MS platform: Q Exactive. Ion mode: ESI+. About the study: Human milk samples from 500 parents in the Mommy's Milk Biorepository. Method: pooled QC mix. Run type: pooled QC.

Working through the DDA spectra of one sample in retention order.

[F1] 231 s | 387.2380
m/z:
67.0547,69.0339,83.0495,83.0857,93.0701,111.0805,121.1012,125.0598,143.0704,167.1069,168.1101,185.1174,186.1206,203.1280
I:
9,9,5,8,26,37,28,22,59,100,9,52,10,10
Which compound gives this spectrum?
[M+H]+, C20H34O7, C1(CC(C)O)CCC(C(C)C(=O)OC(C)CC2CCC(C(C)C(=O)O)O2)O1, 2-[5-[2-[2-[5-(2-hydroxypropyl)oxolan-2-yl]propanoyloxy]propyl]oxolan-2-yl]propanoic acid [level 2] No standard was run, so an isomer is possible. Belongs to Carboxylic acids and derivatives.
Peak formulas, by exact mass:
203.1280 = C10H19O4+ (loss of C10H16O3)
185.1174 = C10H17O3+
167.1069 = C10H15O2+
143.0704 = C7H11O3+ (*C1CCC(C(C)C(=O)O)O1)
125.0598 = C7H9O2+
121.1012 = C9H13+
111.0805 = C7H11O+
93.0701 = C7H9+
83.0857 = C6H11+
83.0495 = C5H7O+
69.0339 = C4H5O+
67.0547 = C5H7+

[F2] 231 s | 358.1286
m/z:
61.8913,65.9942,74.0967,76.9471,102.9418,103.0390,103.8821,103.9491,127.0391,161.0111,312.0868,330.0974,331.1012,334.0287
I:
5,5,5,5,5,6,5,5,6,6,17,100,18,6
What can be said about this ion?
Ion formula C19H20NO6+; adduct and structure open.
Peak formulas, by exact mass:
330.0974 = C17H16NO6+ (loss of C2H4)
312.0868 = C17H14NO5+ (loss of C2H6O)
127.0391 = C6H7O3+
103.0390 = C4H7O3+
74.0967 = C4H12N+

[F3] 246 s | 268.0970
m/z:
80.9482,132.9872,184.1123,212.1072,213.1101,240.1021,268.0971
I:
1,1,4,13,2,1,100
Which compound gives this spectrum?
Ion formula C16H14NO3+; adduct and structure open. Class: Coumarins and derivatives.
Ranked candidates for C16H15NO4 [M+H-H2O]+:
Coumarin 343, O=C(O)c1cc2cc3c4c(c2oc1=O)CCCN4CCC3 (0.30)
something else (0.70)
Peak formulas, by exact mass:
268.0971 = precursor
240.1021 = C15H14NO2+ (loss of CO)
212.1072 = C14H14NO+ (loss of C2O2)
184.1123 = C13H14N+ (loss of C3O3)

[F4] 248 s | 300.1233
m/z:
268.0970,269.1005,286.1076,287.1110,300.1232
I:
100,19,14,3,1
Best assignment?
C17H18NO4+; most likely C17H17NO4 as [M+H]+. No structure assigned. Class: Coumarins and derivatives.
Ranked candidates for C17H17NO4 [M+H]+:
COC(=O)c1cc2cc3c4c(c2oc1=O)CCCN4CCC3 (in silico) (0.20)
something else (0.80)
Peak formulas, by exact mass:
300.1232 = precursor
286.1076 = C16H16NO4+ (loss of CH2)
268.0970 = C16H14NO3+ (loss of CH4O)

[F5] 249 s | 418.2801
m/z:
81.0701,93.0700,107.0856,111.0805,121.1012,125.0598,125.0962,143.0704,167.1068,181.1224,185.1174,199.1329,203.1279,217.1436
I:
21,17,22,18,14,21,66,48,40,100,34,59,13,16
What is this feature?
C21H40NO7+; most likely C21H36O7 as [M+NH4]+. No structure assigned. Class: Carboxylic acids and derivatives.
Ranked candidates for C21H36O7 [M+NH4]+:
Bonactin, CCC(O)CC1CCC(C(C)C(=O)OC(C)CC2CCC(C(C)C(=O)O)O2)O1 (0.25)
homononactyl nonactate, CCC(CC1CCC(C(C)C(=O)O)O1)OC(=O)C(C)C1CCC(CC(C)O)O1 (0.08)
Feigrisolide C, CCC(O)CC1CCC(O)C(C)C(=O)OC(C)CC2CCC(O2)C(C)C(=O)O1 (0.07)
something else (0.60)
Peak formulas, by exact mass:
217.1436 = C11H21O4+
203.1279 = C10H19O4+
199.1329 = C11H19O3+
185.1174 = C10H17O3+
181.1224 = C11H17O2+
167.1068 = C10H15O2+
143.0704 = C7H11O3+
125.0962 = C8H13O+
125.0598 = C7H9O2+
121.1012 = C9H13+
111.0805 = C7H11O+
107.0856 = C8H11+
93.0700 = C7H9+
81.0701 = C6H9+
